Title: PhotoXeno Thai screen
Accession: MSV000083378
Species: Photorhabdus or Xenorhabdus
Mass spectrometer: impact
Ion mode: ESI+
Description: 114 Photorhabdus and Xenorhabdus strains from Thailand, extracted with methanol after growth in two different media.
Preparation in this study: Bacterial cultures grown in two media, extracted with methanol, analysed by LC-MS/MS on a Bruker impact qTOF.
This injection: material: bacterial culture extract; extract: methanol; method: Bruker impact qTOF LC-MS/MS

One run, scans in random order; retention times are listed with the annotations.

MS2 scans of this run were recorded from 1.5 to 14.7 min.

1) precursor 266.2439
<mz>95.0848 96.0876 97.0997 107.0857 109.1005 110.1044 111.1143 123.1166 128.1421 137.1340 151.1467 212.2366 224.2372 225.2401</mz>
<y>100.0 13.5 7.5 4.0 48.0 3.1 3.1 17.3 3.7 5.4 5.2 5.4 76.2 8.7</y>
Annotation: The ion is C17H32NO+. Estimated probability 0.99. RT 10.4 min.

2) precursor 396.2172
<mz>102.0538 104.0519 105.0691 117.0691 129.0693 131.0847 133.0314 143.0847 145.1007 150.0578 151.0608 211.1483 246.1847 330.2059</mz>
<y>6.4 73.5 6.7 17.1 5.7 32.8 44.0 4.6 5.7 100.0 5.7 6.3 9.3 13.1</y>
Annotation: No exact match. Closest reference: 3-hydroxydecanoyl methionine, CCCCCCCC(O)CC(=O)NC(CCSC)C(=O)O ([M+H]+ 320.1890), shifted by +76.0313 (+C6H4). Formula C21H33NO4S, [M+H]+. The scaffold is a hypothesis. RT 9.2 min.

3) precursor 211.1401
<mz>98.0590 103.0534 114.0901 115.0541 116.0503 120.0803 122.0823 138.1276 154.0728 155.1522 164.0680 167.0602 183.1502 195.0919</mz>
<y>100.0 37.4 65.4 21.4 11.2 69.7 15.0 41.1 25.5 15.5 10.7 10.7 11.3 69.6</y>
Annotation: The ion is C11H19N2O2+. Estimated probability 0.90. RT 4.4 min.

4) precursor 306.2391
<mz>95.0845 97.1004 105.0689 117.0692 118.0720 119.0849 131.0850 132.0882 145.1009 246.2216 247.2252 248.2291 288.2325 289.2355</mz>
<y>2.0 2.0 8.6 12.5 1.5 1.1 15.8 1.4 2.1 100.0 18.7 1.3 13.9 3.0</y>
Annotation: The ion is C19H32NO2+. Estimated probability 0.98. RT 9.7 min.

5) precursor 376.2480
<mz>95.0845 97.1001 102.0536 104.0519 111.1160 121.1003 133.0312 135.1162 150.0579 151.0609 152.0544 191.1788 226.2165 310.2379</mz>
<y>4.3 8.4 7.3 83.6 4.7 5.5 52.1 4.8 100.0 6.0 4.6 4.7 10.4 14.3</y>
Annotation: Ion C19H38NO4S+, likely [M+H]+ of C19H37NO4S; structure open. Likely class: Carboxylic acids and derivatives. Estimated probability 0.89. RT 10.5 min.
Chance of each structure for C19H37NO4S [M+H]+: 3-hydroxytetradecanoyl methionine, CCCCCCCCCCCC(O)CC(=O)NC(CCSC)C(=O)O (in silico) (21%); something else (79%)

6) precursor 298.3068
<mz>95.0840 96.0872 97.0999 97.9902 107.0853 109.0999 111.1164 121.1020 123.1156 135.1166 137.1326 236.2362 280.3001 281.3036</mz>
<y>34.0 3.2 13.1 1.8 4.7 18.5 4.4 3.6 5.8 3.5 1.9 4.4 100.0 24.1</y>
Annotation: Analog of 1-desoxymethylsphinganine (m17:0) (CCCCCCCCCCCCCCCC(O)CN); mass difference +26.0157, +C2H2. Likely C19H39NO, observed as [M+H]+. Reads as C2H2 more (two carbons and a double bond). The link is tentative. RT 10.3 min.

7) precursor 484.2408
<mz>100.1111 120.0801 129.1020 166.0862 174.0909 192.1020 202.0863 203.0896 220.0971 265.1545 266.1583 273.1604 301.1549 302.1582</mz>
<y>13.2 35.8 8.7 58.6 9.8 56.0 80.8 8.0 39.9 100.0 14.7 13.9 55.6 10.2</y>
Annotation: Ion C26H34N3O6+, likely [M+H]+ of C26H33N3O6; structure open. Estimated probability 0.96. RT 7.0 min.

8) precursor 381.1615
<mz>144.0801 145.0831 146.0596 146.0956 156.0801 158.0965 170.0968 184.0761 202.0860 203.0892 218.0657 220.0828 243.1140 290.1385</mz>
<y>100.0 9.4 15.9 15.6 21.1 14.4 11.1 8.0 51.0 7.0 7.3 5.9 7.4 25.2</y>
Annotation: Ion C18H25N2O7+, likely [M+H]+ of C18H24N2O7; structure open. Estimated probability 0.90. RT 2.0 min.

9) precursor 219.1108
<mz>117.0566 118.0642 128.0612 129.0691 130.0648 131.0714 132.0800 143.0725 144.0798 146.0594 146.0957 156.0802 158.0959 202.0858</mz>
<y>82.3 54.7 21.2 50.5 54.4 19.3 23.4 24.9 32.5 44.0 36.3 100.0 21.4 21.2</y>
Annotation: Ion C12H15N2O2+, likely [M+H]+ of C12H14N2O2; structure open. Estimated probability 0.72. RT 3.1 min.

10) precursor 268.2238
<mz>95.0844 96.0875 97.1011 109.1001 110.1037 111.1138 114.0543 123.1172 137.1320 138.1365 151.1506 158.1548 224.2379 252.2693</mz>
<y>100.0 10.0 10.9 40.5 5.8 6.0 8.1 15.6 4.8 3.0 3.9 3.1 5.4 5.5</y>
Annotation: Precursor ion composition C16H30NO2+; no structure assigned. RT 11.4 min.

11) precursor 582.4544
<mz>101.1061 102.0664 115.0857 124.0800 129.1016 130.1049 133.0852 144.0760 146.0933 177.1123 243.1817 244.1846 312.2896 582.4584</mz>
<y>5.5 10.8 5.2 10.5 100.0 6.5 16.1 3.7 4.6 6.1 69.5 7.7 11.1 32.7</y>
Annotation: The ion is C31H60N5O5+. Estimated probability 0.96. RT 8.7 min.

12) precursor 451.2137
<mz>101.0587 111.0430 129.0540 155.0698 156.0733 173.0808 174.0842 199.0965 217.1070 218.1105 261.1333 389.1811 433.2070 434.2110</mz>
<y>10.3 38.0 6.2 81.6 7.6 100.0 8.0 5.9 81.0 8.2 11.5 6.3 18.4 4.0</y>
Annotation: Ion C20H35O11+, likely [M+H]+ of C20H34O11; structure open. Estimated probability 1.00. RT 6.0 min.
Chance of each structure for C20H34O11 [M+H]+: O=C(O)CCCCC(=O)OCCOCCOC(=O)CCCCC(=O)OCCOCCO (in silico) (8%); O=C(CCCCC(=O)OCCOCCOC(=O)CCCCC(=O)OCCO)OCCO (in silico) (6%); something else (86%)

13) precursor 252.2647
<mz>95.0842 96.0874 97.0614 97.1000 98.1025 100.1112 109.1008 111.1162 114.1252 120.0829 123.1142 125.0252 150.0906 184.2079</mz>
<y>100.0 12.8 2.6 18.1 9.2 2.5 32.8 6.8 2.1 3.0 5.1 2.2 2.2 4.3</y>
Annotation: The ion is C17H34N+. Possibly formed in the source. Estimated probability 0.94. RT 11.5 min.

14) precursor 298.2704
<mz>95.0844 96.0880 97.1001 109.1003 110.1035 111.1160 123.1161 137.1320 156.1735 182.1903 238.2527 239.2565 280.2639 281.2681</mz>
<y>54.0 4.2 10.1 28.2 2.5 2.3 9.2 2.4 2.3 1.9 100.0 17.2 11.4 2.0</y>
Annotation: Ion C18H36NO2+, likely [M+H]+ of C18H35NO2; structure open. Estimated probability 0.73. RT 10.8 min.
Chance of each structure for C18H35NO2 [M+H]+: CC(=O)NCCCCCCCC=CCCCCCCCO (in silico) (12%); C=CCCCCCCCCCCCC(O)C(C)NC(C)=O (in silico) (3%); something else (85%)

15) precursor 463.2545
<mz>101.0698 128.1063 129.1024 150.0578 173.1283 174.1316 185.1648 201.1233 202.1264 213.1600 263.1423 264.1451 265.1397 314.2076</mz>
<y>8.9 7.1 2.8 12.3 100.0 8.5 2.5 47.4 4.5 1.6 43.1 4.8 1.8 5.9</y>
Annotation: Ion C20H39N4O6S+, likely [M+H]+ of C20H38N4O6S; structure open. Likely class: Carboxylic acids and derivatives. Estimated probability 0.99. RT 5.2 min.
Chance of each structure for C20H38N4O6S [M+H]+: CSCCC(NC(=O)C(CC(C)C)NC(=O)C(NC(=O)C(N)C(C)O)C(C)C)C(=O)O (in silico) (15%); CCC(C)C(NC(=O)C(NC(=O)C(N)C(C)O)C(C)C)C(=O)NC(CCSC)C(=O)O (in silico) (5%); something else (80%)

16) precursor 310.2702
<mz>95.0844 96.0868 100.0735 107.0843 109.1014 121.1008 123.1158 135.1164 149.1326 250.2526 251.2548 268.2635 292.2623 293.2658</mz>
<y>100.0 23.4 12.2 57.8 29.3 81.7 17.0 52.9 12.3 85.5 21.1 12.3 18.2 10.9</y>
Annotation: Ion formula probably C19H36NO2+. Estimated probability 0.73. RT 11.0 min.

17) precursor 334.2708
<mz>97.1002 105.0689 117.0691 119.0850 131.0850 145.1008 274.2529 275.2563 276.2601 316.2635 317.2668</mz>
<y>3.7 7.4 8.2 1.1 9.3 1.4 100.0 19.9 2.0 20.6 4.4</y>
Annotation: Ion C21H36NO2+, likely [M+H]+ of C21H35NO2; structure open. Likely class: Benzene and substituted derivatives. Estimated probability 0.98. RT 10.9 min.

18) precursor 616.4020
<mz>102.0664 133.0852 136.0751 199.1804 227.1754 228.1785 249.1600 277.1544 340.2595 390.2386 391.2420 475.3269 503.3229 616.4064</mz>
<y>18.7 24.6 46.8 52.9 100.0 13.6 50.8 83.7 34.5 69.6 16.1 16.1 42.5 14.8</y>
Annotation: Ion C33H54N5O6+, likely [M+H]+ of C33H53N5O6; structure open. Likely class: Carboxylic acids and derivatives. Estimated probability 0.93. RT 9.6 min.

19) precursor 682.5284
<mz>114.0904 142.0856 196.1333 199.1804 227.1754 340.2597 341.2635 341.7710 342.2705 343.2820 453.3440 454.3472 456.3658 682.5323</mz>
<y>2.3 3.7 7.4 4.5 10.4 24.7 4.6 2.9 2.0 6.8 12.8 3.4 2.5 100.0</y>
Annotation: Ion C34H68N9O5+, likely [M+H]+ of C34H67N9O5; structure open. Likely class: Carboxylic acids and derivatives. Estimated probability 0.96. RT 5.1 min.

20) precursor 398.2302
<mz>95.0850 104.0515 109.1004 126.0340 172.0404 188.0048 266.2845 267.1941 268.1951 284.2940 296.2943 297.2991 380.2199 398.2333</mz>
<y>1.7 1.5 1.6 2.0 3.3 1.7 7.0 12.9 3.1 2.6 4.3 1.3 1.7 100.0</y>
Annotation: The ion is C19H37NNaO4S+. Likely class: Carboxylic acids and derivatives. Estimated probability 0.90. RT 10.5 min.
Chance of each structure for C19H37NO4S [M+Na]+: 3-hydroxytetradecanoyl methionine, CCCCCCCCCCCC(O)CC(=O)NC(CCSC)C(=O)O (in silico) (21%); something else (79%)

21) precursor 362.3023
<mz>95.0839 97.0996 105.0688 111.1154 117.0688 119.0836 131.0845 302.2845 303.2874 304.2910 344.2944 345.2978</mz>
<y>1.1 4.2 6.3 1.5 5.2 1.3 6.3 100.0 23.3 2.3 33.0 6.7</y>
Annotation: The ion is C23H40NO2+. Estimated probability 0.99. RT 12.0 min.

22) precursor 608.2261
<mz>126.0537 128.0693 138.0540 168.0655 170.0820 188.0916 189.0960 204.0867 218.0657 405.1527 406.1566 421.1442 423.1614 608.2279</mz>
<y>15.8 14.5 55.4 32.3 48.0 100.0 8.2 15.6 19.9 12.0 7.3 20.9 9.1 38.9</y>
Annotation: The ion is C24H38N3O15+. Estimated probability 0.95. RT 3.4 min.

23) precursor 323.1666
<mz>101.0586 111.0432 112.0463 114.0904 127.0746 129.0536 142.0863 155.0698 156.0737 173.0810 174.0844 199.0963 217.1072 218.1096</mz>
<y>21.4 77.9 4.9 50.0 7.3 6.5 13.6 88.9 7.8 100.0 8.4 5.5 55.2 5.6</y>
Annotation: The ion is C14H27O8+. Estimated probability 0.98. RT 4.7 min.

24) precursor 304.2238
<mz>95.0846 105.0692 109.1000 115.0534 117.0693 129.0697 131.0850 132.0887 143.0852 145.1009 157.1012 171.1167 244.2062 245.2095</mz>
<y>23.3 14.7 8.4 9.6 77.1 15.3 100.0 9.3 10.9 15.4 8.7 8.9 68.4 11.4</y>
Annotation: The ion is C19H30NO2+. Estimated probability 0.97. RT 9.3 min.

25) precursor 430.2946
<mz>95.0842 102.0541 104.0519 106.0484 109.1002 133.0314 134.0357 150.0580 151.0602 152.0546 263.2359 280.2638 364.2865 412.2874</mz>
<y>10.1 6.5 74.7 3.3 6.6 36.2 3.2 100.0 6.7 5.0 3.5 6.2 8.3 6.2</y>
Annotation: Ion C23H44NO4S+, likely [M+H]+ of C23H43NO4S; structure open. Likely class: Carboxylic acids and derivatives. Estimated probability 0.99. RT 11.9 min.

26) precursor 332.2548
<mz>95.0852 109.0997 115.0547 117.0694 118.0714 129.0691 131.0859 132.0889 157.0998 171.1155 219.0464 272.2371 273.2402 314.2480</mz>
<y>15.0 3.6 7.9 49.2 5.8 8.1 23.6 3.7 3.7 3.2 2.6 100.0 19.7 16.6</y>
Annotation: Ion C21H34NO2+, likely [M+H]+ of C21H33NO2; structure open. Estimated probability 0.74. RT 10.5 min.

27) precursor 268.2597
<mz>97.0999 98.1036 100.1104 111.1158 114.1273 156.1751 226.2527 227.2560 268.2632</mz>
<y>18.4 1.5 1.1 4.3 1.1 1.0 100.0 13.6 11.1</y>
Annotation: The ion is C17H34NO+. Estimated probability 0.98. RT 11.2 min.
Chance of each structure for C17H33NO [M+H]+: CCCCC=CCCCCCCCCCNC(C)=O (in silico) (10%); something else (90%)

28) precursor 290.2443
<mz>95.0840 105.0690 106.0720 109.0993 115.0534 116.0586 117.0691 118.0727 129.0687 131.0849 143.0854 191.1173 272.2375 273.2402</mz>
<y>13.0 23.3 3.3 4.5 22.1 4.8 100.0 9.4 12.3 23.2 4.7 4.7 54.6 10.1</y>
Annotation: Ion C19H32NO+, likely [M+H]+ of C19H31NO; structure open. Estimated probability 0.85. RT 8.7 min.
